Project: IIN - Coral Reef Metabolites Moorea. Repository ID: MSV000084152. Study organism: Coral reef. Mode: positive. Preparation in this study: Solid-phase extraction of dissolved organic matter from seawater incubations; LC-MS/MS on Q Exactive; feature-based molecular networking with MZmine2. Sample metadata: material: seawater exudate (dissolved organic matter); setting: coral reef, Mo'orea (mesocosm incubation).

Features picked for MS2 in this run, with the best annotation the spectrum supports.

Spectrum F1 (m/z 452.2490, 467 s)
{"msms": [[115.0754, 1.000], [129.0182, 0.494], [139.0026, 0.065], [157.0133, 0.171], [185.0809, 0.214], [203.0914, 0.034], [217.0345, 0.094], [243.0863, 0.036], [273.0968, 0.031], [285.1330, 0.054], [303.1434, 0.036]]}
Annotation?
Ion C20H38NO10+, likely [M+NH4]+ of C20H34O10; structure open. (p = 0.97).
Peaks:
- 115.0754 C6H11O2+
- 129.0182 C5H5O4+
- 157.0133 C6H5O5+
- 185.0809 C9H13O4+
- 217.0345 C8H9O7+

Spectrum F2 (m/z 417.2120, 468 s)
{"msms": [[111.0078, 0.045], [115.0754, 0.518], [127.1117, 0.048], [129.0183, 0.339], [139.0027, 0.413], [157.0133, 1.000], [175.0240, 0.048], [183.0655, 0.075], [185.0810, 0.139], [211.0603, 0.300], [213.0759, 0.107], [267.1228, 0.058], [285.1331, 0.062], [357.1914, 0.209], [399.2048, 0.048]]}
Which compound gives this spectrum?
Composition C20H33O9+; not identified further. Class: Carboxylic acids and derivatives. (p = 0.96).
Peaks:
- 111.0078 C5H3O3+
- 115.0754 C6H11O2+
- 127.1117 C8H15O+
- 129.0183 C5H5O4+
- 157.0133 C6H5O5+
- 175.0240 C6H7O6+
- 183.0655 C9H11O4+
- 185.0810 C9H13O4+
- 211.0603 C10H11O5+
- 213.0759 C10H13O5+
- 267.1228 C14H19O5+ (loss of C6H14O4)
- 285.1331 C14H21O6+ (loss of C6H12O3)
- 357.1914 C18H29O7+ (loss of C2H4O2)

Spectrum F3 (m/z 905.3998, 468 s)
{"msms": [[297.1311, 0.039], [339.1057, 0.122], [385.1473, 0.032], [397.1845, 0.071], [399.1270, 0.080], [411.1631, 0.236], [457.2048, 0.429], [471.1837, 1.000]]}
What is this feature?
No confident match or formula.

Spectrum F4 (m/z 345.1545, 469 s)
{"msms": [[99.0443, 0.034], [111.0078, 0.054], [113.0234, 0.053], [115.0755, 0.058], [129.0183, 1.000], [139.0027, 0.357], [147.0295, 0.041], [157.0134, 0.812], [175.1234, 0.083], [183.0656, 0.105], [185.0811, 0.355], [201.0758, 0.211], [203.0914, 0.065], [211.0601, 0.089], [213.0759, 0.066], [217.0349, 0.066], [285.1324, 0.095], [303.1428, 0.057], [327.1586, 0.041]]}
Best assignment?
Composition C16H25O8+; not identified further. (p = 1.00).
Peaks:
- 111.0078 C5H3O3+
- 113.0234 C5H5O3+
- 115.0755 C6H11O2+
- 129.0183 C5H5O4+
- 147.0295 C5H7O5+ (loss of C11H18O3)
- 157.0134 C6H5O5+ (loss of C10H20O3)
- 183.0656 C9H11O4+ (loss of C7H14O4)
- 185.0811 C9H13O4+ (loss of C7H12O4)
- 201.0758 C9H13O5+ (loss of C7H12O3)
- 203.0914 C9H15O5+ (loss of C7H10O3)
- 211.0601 C10H11O5+ (loss of C6H14O3)
- 213.0759 C10H13O5+ (loss of C6H12O3)
- 217.0349 C8H9O7+ (loss of C8H16O)

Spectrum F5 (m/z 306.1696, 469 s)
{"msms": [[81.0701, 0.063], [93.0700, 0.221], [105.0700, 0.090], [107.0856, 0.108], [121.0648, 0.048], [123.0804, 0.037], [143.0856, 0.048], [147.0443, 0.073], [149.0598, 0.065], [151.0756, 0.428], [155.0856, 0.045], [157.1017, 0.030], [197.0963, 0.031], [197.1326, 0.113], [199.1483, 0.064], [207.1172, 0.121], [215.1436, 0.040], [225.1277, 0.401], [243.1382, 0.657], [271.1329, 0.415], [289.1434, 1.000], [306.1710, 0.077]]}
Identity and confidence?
Ion C17H24NO4+, likely [M+NH4]+ of C17H20O4; structure open. (p = 0.99).
Peaks:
- 81.0701 C6H9+
- 93.0700 C7H9+
- 105.0700 C8H9+
- 107.0856 C8H11+ (loss of C9H13NO4)
- 121.0648 C8H9O+ (loss of C9H15NO3)
- 143.0856 C11H11+ (loss of C6H13NO4)
- 147.0443 C9H7O2+ (loss of C8H17NO2)
- 149.0598 C9H9O2+ (loss of C8H15NO2)
- 151.0756 C9H11O2+ (loss of C8H13NO2)
- 155.0856 C12H11+ (loss of C5H13NO4)
- 197.1326 C15H17+ (loss of C2H7NO4)
- 199.1483 C15H19+ (loss of C2H5NO4)
- 207.1172 C16H15+ (loss of CH9NO4)
- 215.1436 C15H19O+ (loss of C2H5NO3)
- 225.1277 C16H17O+ (loss of CH7NO3)
- 243.1382 C16H19O2+ (loss of CH5NO2)
- 271.1329 C17H19O3+ (loss of H2O + NH3)
- 289.1434 C17H21O4+ (loss of NH3)
- 306.1710 C17H24NO4+ (precursor)

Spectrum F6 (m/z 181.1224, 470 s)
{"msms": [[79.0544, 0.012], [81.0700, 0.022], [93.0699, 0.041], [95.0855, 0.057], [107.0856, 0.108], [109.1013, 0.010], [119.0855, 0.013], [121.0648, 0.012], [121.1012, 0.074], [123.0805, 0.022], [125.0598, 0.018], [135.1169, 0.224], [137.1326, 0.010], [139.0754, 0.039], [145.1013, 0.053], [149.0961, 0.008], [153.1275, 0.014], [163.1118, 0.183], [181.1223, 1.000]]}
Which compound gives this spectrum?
[M+H]+ of Dihydroactinidiolide (C11H16O2); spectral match. CC1(C)CCCC2(C)OC(=O)C=C12.
Peaks:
- 79.0544 C6H7+ (loss of C5H10O2)
- 81.0700 C6H9+ (loss of C5H8O2)
- 93.0699 C7H9+ (loss of C4H8O2)
- 95.0855 C7H11+ (loss of C4H6O2)
- 107.0856 C8H11+ (loss of C3H6O2)
- 109.1013 C8H13+ (loss of C3H4O2)
- 119.0855 C9H11+ (loss of C2H6O2)
- 121.0648 C8H9O+ (loss of C3H8O)
- 121.1012 C9H13+ (loss of C2H4O2)
- 123.0805 C8H11O+ (loss of C3H6O)
- 125.0598 C7H9O2+ (loss of C4H8)
- 135.1169 C10H15+ (loss of CH2O2)
- 137.1326 C10H17+ (loss of CO2)
- 139.0754 C8H11O2+ (loss of C3H6)
- 145.1013 C11H13+ (loss of 2 H2O)
- 153.1275 C10H17O+ (loss of CO)
- 163.1118 C11H15O+ (loss of H2O)
- 181.1223 C11H17O2+ (precursor)

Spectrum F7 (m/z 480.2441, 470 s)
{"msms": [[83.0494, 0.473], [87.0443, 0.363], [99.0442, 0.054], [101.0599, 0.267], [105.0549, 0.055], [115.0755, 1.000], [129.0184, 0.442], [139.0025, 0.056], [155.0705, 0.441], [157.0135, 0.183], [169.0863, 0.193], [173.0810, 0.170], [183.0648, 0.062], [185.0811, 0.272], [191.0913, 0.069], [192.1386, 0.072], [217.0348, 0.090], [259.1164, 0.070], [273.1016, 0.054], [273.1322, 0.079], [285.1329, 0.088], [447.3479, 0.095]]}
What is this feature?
Ion C21H38NO11+, likely [M+NH4]+ of C21H34O11; structure open. Class: Carboxylic acids and derivatives. (p = 1.00).
Peaks:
- 83.0494 C5H7O+
- 87.0443 C4H7O2+
- 99.0442 C5H7O2+
- 101.0599 C5H9O2+
- 105.0549 C4H9O3+
- 115.0755 C6H11O2+
- 129.0184 C5H5O4+
- 155.0705 C8H11O3+
- 157.0135 C6H5O5+
- 169.0863 C9H13O3+
- 173.0810 C8H13O4+
- 183.0648 C9H11O4+
- 185.0811 C9H13O4+
- 191.0913 C8H15O5+
- 192.1386 C12H18NO+
- 217.0348 C8H9O7+
- 285.1329 C14H21O6+ (loss of C7H17NO5)

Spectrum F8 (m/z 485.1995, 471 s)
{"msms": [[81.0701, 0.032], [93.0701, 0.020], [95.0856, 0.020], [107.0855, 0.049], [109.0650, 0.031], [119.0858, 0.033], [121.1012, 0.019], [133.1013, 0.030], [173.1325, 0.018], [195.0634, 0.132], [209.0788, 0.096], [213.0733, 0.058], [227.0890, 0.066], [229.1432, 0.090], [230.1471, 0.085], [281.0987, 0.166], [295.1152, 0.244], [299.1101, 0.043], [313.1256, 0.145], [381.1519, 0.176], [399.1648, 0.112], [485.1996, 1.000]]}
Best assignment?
Ion C21H34NaO11+, likely [M+Na]+ of C21H34O11; structure open. Class: Carboxylic acids and derivatives. (p = 0.99).
Peaks:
- 81.0701 C6H9+
- 93.0701 C7H9+
- 95.0856 C7H11+
- 107.0855 C8H11+
- 109.0650 C7H9O+
- 119.0858 C9H11+
- 121.1012 C9H13+
- 133.1013 C10H13+
- 173.1325 C13H17+
- 195.0634 C8H12NaO4+
- 209.0788 C9H14NaO4+
- 213.0733 C8H14NaO5+
- 227.0890 C9H16NaO5+
- 229.1432 C12H21O4+
- 295.1152 C13H20NaO6+ (loss of C8H14O5)
- 299.1101 C12H20NaO7+ (loss of C9H14O4)
- 313.1256 C13H22NaO7+ (loss of C8H12O4)
- 381.1519 C17H26NaO8+ (loss of C4H8O3)
- 399.1648 C19H27O9+ (loss of C2H7NaO2)
- 485.1996 C21H34NaO11+ (precursor)

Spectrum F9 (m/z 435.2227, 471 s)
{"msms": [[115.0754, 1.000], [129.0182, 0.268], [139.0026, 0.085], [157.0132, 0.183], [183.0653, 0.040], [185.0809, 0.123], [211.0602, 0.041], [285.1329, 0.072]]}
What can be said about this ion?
Ion C20H35O10+, likely [M+H]+ of C20H34O10; structure open. (p = 0.96).
Peaks:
- 115.0754 C6H11O2+
- 129.0182 C5H5O4+
- 157.0132 C6H5O5+
- 183.0653 C9H11O4+
- 185.0809 C9H13O4+
- 211.0602 C10H11O5+
- 285.1329 C14H21O6+ (loss of C6H14O4)

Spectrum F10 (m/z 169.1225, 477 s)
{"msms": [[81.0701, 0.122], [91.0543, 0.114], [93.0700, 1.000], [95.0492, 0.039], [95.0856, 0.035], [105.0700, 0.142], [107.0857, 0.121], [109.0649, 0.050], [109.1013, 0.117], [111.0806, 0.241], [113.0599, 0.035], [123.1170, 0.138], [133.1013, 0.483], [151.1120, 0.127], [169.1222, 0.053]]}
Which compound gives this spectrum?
Composition C10H17O2+; not identified further. (p = 1.00).
Peaks:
- 81.0701 C6H9+ (loss of C4H8O2)
- 91.0543 C7H7+ (loss of C3H10O2)
- 93.0700 C7H9+ (loss of C3H8O2)
- 105.0700 C8H9+ (loss of C2H8O2)
- 107.0857 C8H11+ (loss of C2H6O2)
- 109.0649 C7H9O+ (loss of C3H8O)
- 109.1013 C8H13+ (loss of C2H4O2)
- 111.0806 C7H11O+ (loss of C3H6O)
- 123.1170 C9H15+ (loss of CH2O2)
- 133.1013 C10H13+ (loss of 2 H2O)
- 151.1120 C10H15O+ (loss of H2O)
- 169.1222 C10H17O2+ (precursor)

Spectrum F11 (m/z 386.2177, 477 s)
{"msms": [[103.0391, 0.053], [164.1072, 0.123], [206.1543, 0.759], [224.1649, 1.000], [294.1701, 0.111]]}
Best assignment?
Composition C19H32NO7+; not identified further. (p = 1.00).
Peaks:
- 103.0391 C4H7O3+
- 164.1072 C10H14NO+
- 206.1543 C13H20NO+ (loss of C6H12O6)
- 224.1649 C13H22NO2+ (loss of C6H10O5)
- 294.1701 C16H24NO4+ (loss of C3H8O3)

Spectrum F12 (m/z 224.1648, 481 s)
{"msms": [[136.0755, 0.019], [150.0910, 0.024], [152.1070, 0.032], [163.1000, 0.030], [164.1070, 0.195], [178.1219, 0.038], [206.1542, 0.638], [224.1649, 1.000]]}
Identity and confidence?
Composition C13H22NO2+; not identified further. (p = 1.00).
Peaks:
- 152.1070 C9H14NO+ (loss of C4H8O)
- 164.1070 C10H14NO+ (loss of C3H8O)
- 178.1219 C11H16NO+ (loss of C2H6O)
- 206.1542 C13H20NO+ (loss of H2O)
- 224.1649 C13H22NO2+ (precursor)
